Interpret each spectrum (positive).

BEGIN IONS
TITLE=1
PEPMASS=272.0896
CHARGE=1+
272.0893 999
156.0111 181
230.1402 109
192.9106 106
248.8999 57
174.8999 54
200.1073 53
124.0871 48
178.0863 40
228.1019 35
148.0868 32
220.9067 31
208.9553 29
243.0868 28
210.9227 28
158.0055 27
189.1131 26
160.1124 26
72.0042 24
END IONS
Not annotated. RT 176 s.

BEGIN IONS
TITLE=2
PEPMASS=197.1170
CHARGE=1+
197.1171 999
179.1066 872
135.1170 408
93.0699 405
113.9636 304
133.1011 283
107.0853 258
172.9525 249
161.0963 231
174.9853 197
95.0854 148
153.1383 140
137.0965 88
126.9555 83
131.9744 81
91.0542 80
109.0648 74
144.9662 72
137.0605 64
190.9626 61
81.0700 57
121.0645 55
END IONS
[M+H]+ of C11H16O3. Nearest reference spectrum Loliolide, CC1(C)CC(O)CC2(C)OC(=O)C=C12; the fit is partial, so an isomer is as likely. RT 167 s.
Peak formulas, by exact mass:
  197.1171 C11H17O3+ (precursor)
  179.1066 C11H15O2+ (H2O lost)
  161.0963 C11H13O+ (2 H2O lost)
  137.0965 C9H13O+ (C2H4O2 lost)
  137.0605 C8H9O2+ (C3H8O lost)
  135.1170 C10H15+ (CH2O3 lost)
  133.1011 C10H13+ (CH2O2 + H2O lost)
  121.0645 C8H9O+ (C3H8O2 lost)
  109.0648 C7H9O+ (C4H8O2 lost)
  107.0853 C8H11+ (C3H6O3 lost)
  95.0854 C7H11+ (C4H6O3 lost)
  93.0699 C7H9+ (C4H8O3 lost)
  91.0542 C7H7+ (C4H10O3 lost)
  81.0700 C6H9+ (C5H8O3 lost)

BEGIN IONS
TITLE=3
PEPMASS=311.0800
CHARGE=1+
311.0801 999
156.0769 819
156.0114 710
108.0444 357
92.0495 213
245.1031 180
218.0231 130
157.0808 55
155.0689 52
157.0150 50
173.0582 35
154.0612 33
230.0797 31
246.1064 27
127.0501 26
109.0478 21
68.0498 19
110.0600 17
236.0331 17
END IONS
C12H14N4O4S, seen as [M+H]+. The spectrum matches Sulfadimethoxine, COc1cc(NS(=O)(=O)c2ccc(N)cc2)nc(OC)n1 (MSI level 2). Could also be Sulfadoxine (COc1ncnc(NS(=O)(=O)c2ccc(N)cc2)c1OC). (Benzenoids / Benzene and substituted derivatives). RT 191 s.
Peak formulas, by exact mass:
  311.0801 C12H15N4O4S+ (precursor)
  245.1031 C12H13N4O2+ (H2O2S lost)
  218.0231 C6H8N3O4S+ (C6H7N lost)
  156.0769 C6H10N3O2+ (C6H5NO2S lost)
  156.0114 C6H6NO2S+ (C6H9N3O2 lost)
  154.0612 C6H8N3O2+ (C6H7NO2S lost)
  127.0501 C5H7N2O2+ (C7H8N2O2S lost)
  110.0600 C6H8NO+
  108.0444 C6H6NO+
  92.0495 C6H6N+

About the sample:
Organism: Mus musculus
Instrument: Q Exactive
Study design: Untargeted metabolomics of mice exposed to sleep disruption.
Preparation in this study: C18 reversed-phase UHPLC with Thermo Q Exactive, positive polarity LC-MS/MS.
Strain: C57BL/6N
Run type: standard
Method: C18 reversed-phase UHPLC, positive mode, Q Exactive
Material: standard mix
Dataset: ONR MouseStudy
Accession: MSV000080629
